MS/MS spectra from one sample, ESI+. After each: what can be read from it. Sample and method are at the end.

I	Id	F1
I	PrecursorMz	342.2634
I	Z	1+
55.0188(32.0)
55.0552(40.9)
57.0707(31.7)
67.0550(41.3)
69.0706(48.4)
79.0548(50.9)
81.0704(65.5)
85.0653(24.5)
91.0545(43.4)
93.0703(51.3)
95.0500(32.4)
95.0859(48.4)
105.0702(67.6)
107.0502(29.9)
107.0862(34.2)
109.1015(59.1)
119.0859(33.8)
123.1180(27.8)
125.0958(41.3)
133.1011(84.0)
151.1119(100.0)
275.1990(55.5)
Ion C19H36NO4+, likely [M+NH4]+ of C19H32O4; structure open. Confidence 0.95. Collision energy 27.5.
Annotated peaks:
55.0188 = C3H3O+
55.0552 = C4H7+
57.0707 = C4H9+
67.0550 = C5H7+
69.0706 = C5H9+
79.0548 = C6H7+
81.0704 = C6H9+
85.0653 = C5H9O+
91.0545 = C7H7+
93.0703 = C7H9+
95.0500 = C6H7O+
95.0859 = C7H11+
105.0702 = C8H9+
107.0862 = C8H11+
109.1015 = C8H13+
119.0859 = C9H11+
125.0958 = C8H13O+
133.1011 = C10H13+
151.1119 = C10H15O+ (loss of C9H21NO3)

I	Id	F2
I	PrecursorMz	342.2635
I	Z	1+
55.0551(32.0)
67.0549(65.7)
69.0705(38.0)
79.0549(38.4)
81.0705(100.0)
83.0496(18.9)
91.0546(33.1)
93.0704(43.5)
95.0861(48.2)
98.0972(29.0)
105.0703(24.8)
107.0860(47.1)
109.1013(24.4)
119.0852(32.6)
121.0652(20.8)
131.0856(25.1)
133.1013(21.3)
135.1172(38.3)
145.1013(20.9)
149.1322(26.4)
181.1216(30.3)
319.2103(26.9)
Ion formula C19H36NO4+; adduct and structure open. Confidence 1.00. Collision energy 27.5.
Annotated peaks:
55.0551 = C4H7+
67.0549 = C5H7+
69.0705 = C5H9+
79.0549 = C6H7+
81.0705 = C6H9+
83.0496 = C5H7O+
91.0546 = C7H7+
93.0704 = C7H9+
95.0861 = C7H11+
105.0703 = C8H9+
107.0860 = C8H11+
109.1013 = C8H13+
119.0852 = C9H11+
121.0652 = C8H9O+
131.0856 = C10H11+
133.1013 = C10H13+
135.1172 = C10H15+
145.1013 = C11H13+ (loss of C8H23NO4)
149.1322 = C11H17+ (loss of C8H19NO4)
181.1216 = C11H17O2+ (loss of C8H19NO2)

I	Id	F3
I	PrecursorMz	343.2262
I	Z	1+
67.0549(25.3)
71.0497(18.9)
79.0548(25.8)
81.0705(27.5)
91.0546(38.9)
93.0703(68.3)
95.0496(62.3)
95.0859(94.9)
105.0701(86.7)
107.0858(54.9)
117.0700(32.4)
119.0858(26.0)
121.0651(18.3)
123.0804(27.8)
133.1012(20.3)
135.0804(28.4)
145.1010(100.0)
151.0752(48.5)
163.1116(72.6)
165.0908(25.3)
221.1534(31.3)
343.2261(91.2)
Ion formula C22H31O3+; adduct and structure open. Confidence 1.00. Collision energy 27.5.
Annotated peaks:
67.0549 = C5H7+
71.0497 = C4H7O+
79.0548 = C6H7+
81.0705 = C6H9+
91.0546 = C7H7+
93.0703 = C7H9+
95.0496 = C6H7O+
95.0859 = C7H11+
105.0701 = C8H9+
107.0858 = C8H11+
117.0700 = C9H9+
119.0858 = C9H11+
121.0651 = C8H9O+
123.0804 = C8H11O+
133.1012 = C10H13+
135.0804 = C9H11O+
145.1010 = C11H13+ (loss of C11H18O3)
151.0752 = C9H11O2+ (loss of C13H20O)
163.1116 = C11H15O+ (loss of C11H16O2)
165.0908 = C10H13O2+ (loss of C12H18O)
221.1534 = C14H21O2+ (loss of C8H10O)
343.2261 = C22H31O3+ precursor

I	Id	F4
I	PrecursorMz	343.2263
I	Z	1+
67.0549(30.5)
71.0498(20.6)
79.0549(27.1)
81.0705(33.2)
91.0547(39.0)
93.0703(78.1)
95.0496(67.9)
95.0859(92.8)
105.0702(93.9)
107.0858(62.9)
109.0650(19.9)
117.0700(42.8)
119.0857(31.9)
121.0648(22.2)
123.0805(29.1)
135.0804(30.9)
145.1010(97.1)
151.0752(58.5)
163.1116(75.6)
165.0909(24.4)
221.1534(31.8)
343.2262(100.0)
Ion formula C22H31O3+; adduct and structure open. Confidence 1.00. Collision energy 27.5.
Annotated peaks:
67.0549 = C5H7+
71.0498 = C4H7O+
79.0549 = C6H7+
81.0705 = C6H9+
91.0547 = C7H7+
93.0703 = C7H9+
95.0496 = C6H7O+
95.0859 = C7H11+
105.0702 = C8H9+
107.0858 = C8H11+
109.0650 = C7H9O+
117.0700 = C9H9+
119.0857 = C9H11+
121.0648 = C8H9O+
123.0805 = C8H11O+
135.0804 = C9H11O+
145.1010 = C11H13+ (loss of C11H18O3)
151.0752 = C9H11O2+ (loss of C13H20O)
163.1116 = C11H15O+ (loss of C11H16O2)
165.0909 = C10H13O2+ (loss of C12H18O)
221.1534 = C14H21O2+ (loss of C8H10O)
343.2262 = C22H31O3+ precursor

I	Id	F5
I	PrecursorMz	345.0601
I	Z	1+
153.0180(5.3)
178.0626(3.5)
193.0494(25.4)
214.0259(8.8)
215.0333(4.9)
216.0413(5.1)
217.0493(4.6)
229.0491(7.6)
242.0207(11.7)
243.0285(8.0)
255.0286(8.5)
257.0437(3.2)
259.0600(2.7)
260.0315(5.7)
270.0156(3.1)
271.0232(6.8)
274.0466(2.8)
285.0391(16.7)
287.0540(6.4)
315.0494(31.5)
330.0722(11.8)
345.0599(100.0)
Ion formula C17H13O8+; adduct and structure open. Confidence 0.99. Collision energy 27.5.
Annotated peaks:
153.0180 = C7H5O4+ (loss of C10H8O4)
193.0494 = C10H9O4+ (loss of C7H4O4)
215.0333 = C12H7O4+ (loss of C5H6O4)
216.0413 = C12H8O4+•
217.0493 = C12H9O4+ (loss of C5H4O4)
229.0491 = C13H9O4+ (loss of C4H4O4)
243.0285 = C13H7O5+ (loss of C4H6O3)
257.0437 = C14H9O5+ (loss of C3H4O3)
259.0600 = C14H11O5+ (loss of C3H2O3)
260.0315 = C13H8O6+•
285.0391 = C15H9O6+ (loss of C2H4O2)
287.0540 = C15H11O6+ (loss of C2H2O2)
315.0494 = C16H11O7+ (loss of CH2O)
345.0599 = C17H13O8+ precursor
